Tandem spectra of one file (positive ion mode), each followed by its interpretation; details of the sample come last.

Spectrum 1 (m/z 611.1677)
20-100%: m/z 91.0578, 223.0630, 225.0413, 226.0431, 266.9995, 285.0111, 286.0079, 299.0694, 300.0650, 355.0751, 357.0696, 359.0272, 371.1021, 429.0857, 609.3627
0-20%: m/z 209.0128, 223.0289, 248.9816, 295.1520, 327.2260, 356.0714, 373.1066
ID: No confident match or formula. Observed at 7.9 min.

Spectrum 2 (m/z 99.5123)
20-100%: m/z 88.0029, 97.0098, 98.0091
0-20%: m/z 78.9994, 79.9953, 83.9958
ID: No confident match or formula. Observed at 8.0 min.

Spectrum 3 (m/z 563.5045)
20-100%: m/z 81.0696 [C6H9+], 83.0850 [C6H11+], 95.0860 [C7H11+], 97.1010 [C7H13+], 109.1010 [C8H13+], 111.1172 [C8H15+], 125.1334 [C9H17+], 147.1180 [C11H15+], 149.1329 [C11H17+], 179.1440 [C12H19O+], 245.2273 [C18H29+], 263.2384 [C18H31O+], 265.2528 [C18H33O+]
0-20%: m/z 121.1004 [C9H13+], 123.1181, 135.1169 [C10H15+], 161.1333 [C12H17+], 163.1497, 165.1279 [C11H17O+], 207.1754 [C14H23O+], 247.2419 [C18H31+], 264.2417
ID: Composition C36H67O4+; not identified further. Class: Fatty Acyls. Estimated probability 1.00. Observed at 8.4 min.

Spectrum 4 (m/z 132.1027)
20-100%: m/z 86.0962 [C5H12N+ loss of CH2O2], 132.1025 [C6H14NO2+ precursor]
0-20%: m/z 87.1038, 88.0046, 89.0010, 89.0692, 92.9457, 97.0113, 98.0061, 103.9558, 106.0165, 107.0123, 109.0188, 110.0146, 115.9638, 118.9678, 121.0304
ID: Likely formula C6H13NO2 ([M+H]+, ion C6H14NO2+). Class: Carboxylic acids and derivatives. Estimated probability 0.96. Observed at 8.7 min.
Chance of each structure for C6H13NO2 [M+H]+: Leucine, CC(C)CC(N)C(=O)O: 0.13 | Isoleucine, CCC(C)C(N)C(=O)O: 0.06 | Norleucine, CCCCC(N)C(=O)O: 0.04 | none of these: 0.77

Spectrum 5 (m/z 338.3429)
20-100%: m/z 81.0696 [C6H9+], 83.0843, 95.0864 [C7H11+], 135.1161 [C10H15+], 303.3051 [C22H39+ loss of H2O + NH3], 321.3152 [C22H41O+ loss of NH3], 338.3434 [C22H44NO+ precursor]
0-20%: m/z 93.0700 [C7H9+], 97.1023 [C7H13+], 111.0792, 111.1180 [C8H15+], 121.1007 [C9H13+], 124.1204, 125.1330 [C9H17+], 128.1062 [C7H14NO+], 142.1230 [C8H16NO+], 149.1335 [C11H17+], 156.1357, 205.1991, 240.2276, 254.2518, 282.2806 [C18H36NO+ loss of C4H8]
ID: Likely formula C22H43NO ([M+H]+, ion C22H44NO+). Class: Fatty Acyls. Estimated probability 0.94. Observed at 8.1 min.

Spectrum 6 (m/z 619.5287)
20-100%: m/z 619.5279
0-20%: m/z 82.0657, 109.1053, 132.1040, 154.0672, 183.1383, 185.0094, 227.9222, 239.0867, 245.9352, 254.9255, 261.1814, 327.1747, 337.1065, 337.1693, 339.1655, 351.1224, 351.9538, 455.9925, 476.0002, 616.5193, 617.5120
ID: Not annotated. Observed at 8.4 min.

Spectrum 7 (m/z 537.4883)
20-100%: m/z 83.0848 [C6H11+], 95.0852 [C7H11+], 97.1010 [C7H13+], 121.1027, 153.1269 [C10H17O+], 219.2123, 237.2222 [C16H29O+], 247.2436, 265.2535 [C18H33O+], 266.2561, 501.4703
0-20%: m/z 81.0698 [C6H9+], 109.1025, 111.0808 [C7H11O+], 125.1325 [C9H17+], 135.1197, 149.1317, 171.1398, 181.1585 [C12H21O+], 248.2477, 255.2338, 519.4778 [C34H63O3+ loss of H2O]
ID: Composition C34H65O4+; not identified further. Estimated probability 1.00. Observed at 8.3 min.

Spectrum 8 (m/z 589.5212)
20-100%: m/z 81.0696 [C6H9+], 95.0865 [C7H11+], 97.1009 [C7H13+], 109.1017 [C8H13+], 123.1169 [C9H15+], 137.1321 [C10H17+], 151.1485 [C11H19+], 263.2388, 264.2690, 265.2535 [C18H33O+], 289.2519, 307.2636 [C20H35O2+], 308.2943, 576.5736, 586.4907, 587.4925
0-20%: m/z 93.0695 [C7H9+], 121.1007 [C9H13+], 236.2371, 306.2740, 309.3282, 311.3006
ID: Composition C38H69O4+; not identified further. Estimated probability 0.94. Observed at 8.9 min.

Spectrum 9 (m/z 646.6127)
20-100%: m/z 262.2540 [C18H32N+], 264.2683 [C18H34N+], 628.6062 [C42H78NO2+ loss of H2O]
0-20%: m/z 93.0695 [C7H9+], 107.0855 [C8H11+], 250.2546, 252.2683 [C17H34N+], 253.2756, 263.2557, 265.2716, 280.2632 [C18H34NO+], 281.2679, 282.2788 [C18H36NO+], 283.2583, 284.2672, 313.2825, 599.6009, 610.5932 [C42H76NO+ loss of 2 H2O], 611.5990 [C42H77NO+•], 629.6111, 644.5247, 644.5497
ID: Lipid: Cer 42:3;O2 (C42H79NO3, [M+H]+). Observed at 9.0 min.

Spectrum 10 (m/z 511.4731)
20-100%: m/z 81.0689, 83.0852 [C6H11+], 85.1018 [C6H13+], 97.1011 [C7H13+], 111.1170 [C8H15+], 121.1016 [C9H13+], 211.2074, 229.2177, 247.2385, 265.2534 [C18H33O+], 475.4583
0-20%: m/z 109.1019 [C8H13+], 125.0963 [C8H13O+], 135.1173 [C10H15+], 149.1307, 167.1426 [C11H19O+], 191.1768, 195.1803, 230.2247, 248.2485, 266.2581, 476.4556
ID: Composition C32H63O4+; not identified further. Class: Fatty Acyls. Estimated probability 1.00. Observed at 8.1 min.

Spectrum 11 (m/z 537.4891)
20-100%: m/z 83.0852 [C6H11+], 95.0857 [C7H11+], 121.1007 [C9H13+], 135.1172 [C10H15+], 149.1324 [C11H17+], 219.2132, 237.2217 [C16H29O+], 247.2423 [C18H31+], 265.2541 [C18H33O+], 266.2566, 283.2650, 501.4645
0-20%: m/z 81.0701 [C6H9+], 97.1009 [C7H13+], 125.0961 [C8H13O+], 139.1121 [C9H15O+], 153.1272 [C10H17O+], 163.1511, 167.1442 [C11H19O+], 185.1543 [C11H21O2+], 255.2333 [C16H31O2+], 534.4628
ID: Composition C34H65O4+; not identified further. Class: Fatty Acyls. Estimated probability 1.00. Observed at 8.2 min.

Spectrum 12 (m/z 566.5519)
20-100%: m/z 264.2696 [C18H34N+], 548.5449
0-20%: m/z 79.0536, 82.0645 [C5H8N+], 83.0857, 95.0863 [C7H11+], 108.0857, 109.1006 [C8H13+], 111.1186, 117.0910, 133.1032, 236.2393, 252.2704, 263.2371 [C18H31O+], 265.2736, 266.2709, 282.2808 [C18H36NO+], 299.3070, 310.3105, 518.5259, 530.5278, 549.5439
ID: ceramide; Cer 18:1;O2/18:0; C36H71NO3; [M+H]+. Double-bond positions are not determined. Observed at 9.1 min.

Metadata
Source: Homo sapiens
Instrument: maXis
Preparation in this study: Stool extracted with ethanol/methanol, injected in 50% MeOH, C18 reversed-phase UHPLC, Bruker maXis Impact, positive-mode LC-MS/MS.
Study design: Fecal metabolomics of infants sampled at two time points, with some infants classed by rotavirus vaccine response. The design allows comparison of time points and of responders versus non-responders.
Sample metadata: extract: ethanol extraction; recent antibiotic use: <6 months; material: stool
Study: CMI - UVA Fecal Metabolomics 10.11.2018
Repository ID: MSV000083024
